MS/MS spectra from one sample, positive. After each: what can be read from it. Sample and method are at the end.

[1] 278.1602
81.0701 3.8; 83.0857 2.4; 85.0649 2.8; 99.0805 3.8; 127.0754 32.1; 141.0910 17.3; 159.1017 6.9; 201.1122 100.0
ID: Likely formula C12H20O6 ([M+NH4]+, ion C12H24NO6+). Estimated probability 0.99. Retention time: 6.9 min.
Peak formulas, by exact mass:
- 201.1122 C10H17O4+ (C2H7NO2 lost)
- 159.1017 C8H15O3+
- 141.0910 C8H13O2+
- 127.0754 C7H11O2+

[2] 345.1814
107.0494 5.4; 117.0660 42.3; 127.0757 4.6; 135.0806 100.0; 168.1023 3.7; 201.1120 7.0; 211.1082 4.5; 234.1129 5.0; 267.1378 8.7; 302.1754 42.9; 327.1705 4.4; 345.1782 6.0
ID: Likely formula C19H24N2O4 ([M+H]+, ion C19H25N2O4+). Likely class: Benzene and substituted derivatives. Estimated probability 1.00. Retention time: 6.9 min.
Peak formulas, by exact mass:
- 345.1782 C19H25N2O4+ precursor
- 327.1705 C19H23N2O3+ (H2O lost)
- 302.1754 C18H24NO3+ (HNCO lost)
- 267.1378 C18H19O2+ (CH6N2O2 lost)
- 234.1129 C13H16NO3+
- 211.1082 C10H15N2O3+
- 201.1120 C10H17O4+
- 135.0806 C9H11O+
- 127.0757 C7H11O2+
- 117.0660 C4H9N2O2+
- 107.0494 C7H7O+
Possible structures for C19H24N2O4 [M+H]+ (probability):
- CC(C)(c1ccc(O)cc1)c1ccc(OCC(O)CNC(N)=O)cc1 (in silico) (0.14)
- none of these (0.86)

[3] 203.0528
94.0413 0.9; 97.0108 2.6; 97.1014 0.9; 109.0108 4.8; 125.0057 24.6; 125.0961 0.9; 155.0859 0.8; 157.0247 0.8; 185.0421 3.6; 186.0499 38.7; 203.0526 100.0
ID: Level 2: Diphenylsulfoxide | C12H10OS | [M+H]+ | c1(S(=O)c2ccccc2)ccccc1. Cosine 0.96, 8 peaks. Retention time: 7.2 min.
Peak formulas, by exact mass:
- 203.0526 C12H11OS+ precursor
- 186.0499 C12H10S+•
- 185.0421 C12H9S+ (H2O lost)
- 155.0859 C12H11+ (OS lost)
- 125.0057 C6H5OS+ (*S(=O)c1ccccc1)
- 109.0108 C6H5S+ (C6H6O lost)
- 97.0108 C5H5S+

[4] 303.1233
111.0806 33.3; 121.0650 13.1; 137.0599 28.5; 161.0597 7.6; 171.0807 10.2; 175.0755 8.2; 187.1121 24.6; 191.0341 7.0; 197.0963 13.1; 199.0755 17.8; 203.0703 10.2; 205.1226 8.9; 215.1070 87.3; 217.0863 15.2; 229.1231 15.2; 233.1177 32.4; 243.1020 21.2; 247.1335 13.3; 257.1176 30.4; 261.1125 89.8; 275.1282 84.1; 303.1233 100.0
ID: Composition C17H19O5+; not identified further. Estimated probability 1.00. Retention time: 7.2 min.
Peak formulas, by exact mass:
- 303.1233 C17H19O5+ precursor
- 275.1282 C16H19O4+ (CO lost)
- 261.1125 C15H17O4+ (C2H2O lost)
- 257.1176 C16H17O3+ (CH2O2 lost)
- 247.1335 C15H19O3+ (C2O2 lost)
- 243.1020 C15H15O3+ (C2H4O2 lost)
- 233.1177 C14H17O3+ (C3H2O2 lost)
- 229.1231 C15H17O2+ (C2H2O3 lost)
- 217.0863 C13H13O3+ (C4H6O2 lost)
- 215.1070 C14H15O2+ (C3H4O3 lost)
- 205.1226 C13H17O2+ (C4H2O3 lost)
- 203.0703 C12H11O3+
- 199.0755 C13H11O2+
- 197.0963 C14H13O+
- 191.0341 C10H7O4+
- 187.1121 C13H15O+
- 175.0755 C11H11O2+
- 171.0807 C12H11O+
- 161.0597 C10H9O2+
- 137.0599 C8H9O2+
- 121.0650 C8H9O+
- 111.0806 C7H11O+

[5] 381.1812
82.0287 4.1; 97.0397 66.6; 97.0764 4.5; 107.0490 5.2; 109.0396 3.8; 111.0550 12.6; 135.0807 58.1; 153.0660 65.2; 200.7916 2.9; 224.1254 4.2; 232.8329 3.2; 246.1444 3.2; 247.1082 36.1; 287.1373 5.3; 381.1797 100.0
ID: Likely formula C22H24N2O4 ([M+H]+, ion C22H25N2O4+). Likely class: Benzene and substituted derivatives. Estimated probability 0.99. Retention time: 7.2 min.
Peak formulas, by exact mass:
- 381.1797 C22H25N2O4+ precursor
- 247.1082 C13H15N2O3+
- 153.0660 C7H9N2O2+
- 135.0807 C9H11O+
- 111.0550 C5H7N2O+
- 109.0396 C5H5N2O+
- 107.0490 C7H7O+
- 97.0764 C5H9N2+
- 97.0397 C4H5N2O+
- 82.0287 C4H4NO+

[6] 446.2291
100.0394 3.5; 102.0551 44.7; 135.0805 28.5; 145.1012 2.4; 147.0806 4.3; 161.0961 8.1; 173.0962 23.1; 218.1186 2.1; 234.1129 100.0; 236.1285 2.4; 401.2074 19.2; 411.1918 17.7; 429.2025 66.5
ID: Composition C23H32N3O6+; not identified further. Estimated probability 0.99. Retention time: 7.3 min.
Peak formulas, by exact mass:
- 429.2025 C23H29N2O6+ (NH3 lost)
- 411.1918 C23H27N2O5+ (H2O + NH3 lost)
- 401.2074 C22H29N2O5+ (CH3NO lost)
- 234.1129 C13H16NO3+
- 173.0962 C12H13O+
- 161.0961 C11H13O+
- 147.0806 C10H11O+
- 135.0805 C9H11O+
- 102.0551 C4H8NO2+

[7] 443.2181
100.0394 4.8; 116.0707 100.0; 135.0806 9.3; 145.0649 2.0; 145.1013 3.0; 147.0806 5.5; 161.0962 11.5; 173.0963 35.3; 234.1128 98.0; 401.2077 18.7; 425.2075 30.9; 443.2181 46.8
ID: Composition C24H31N2O6+; not identified further. Likely class: Benzene and substituted derivatives. Estimated probability 0.99. Retention time: 7.4 min.
Peak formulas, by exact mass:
- 443.2181 C24H31N2O6+ precursor
- 425.2075 C24H29N2O5+ (H2O lost)
- 401.2077 C22H29N2O5+ (C2H2O lost)
- 234.1128 C13H16NO3+
- 173.0963 C12H13O+
- 161.0962 C11H13O+
- 147.0806 C10H11O+
- 135.0806 C9H11O+
- 116.0707 C5H10NO2+
- 100.0394 C4H6NO2+

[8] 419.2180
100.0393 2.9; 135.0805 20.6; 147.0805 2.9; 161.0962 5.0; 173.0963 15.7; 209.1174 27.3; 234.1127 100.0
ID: Likely formula C22H27NO6 ([M+NH4]+, ion C22H31N2O6+). Likely class: Benzene and substituted derivatives. Estimated probability 0.99. Retention time: 7.4 min.
Peak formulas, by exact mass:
- 234.1127 C13H16NO3+
- 209.1174 C12H17O3+
- 173.0963 C12H13O+
- 161.0962 C11H13O+
- 135.0805 C9H11O+
Possible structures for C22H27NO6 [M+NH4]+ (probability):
- CC(C)(c1ccc(OCC(O)CO)cc1)c1ccc(OCC2CNC(=O)O2)cc1 (in silico) (0.19)
- none of these (0.81)

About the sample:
Acquired on: Q Exactive
Sample metadata: run type: blank
Data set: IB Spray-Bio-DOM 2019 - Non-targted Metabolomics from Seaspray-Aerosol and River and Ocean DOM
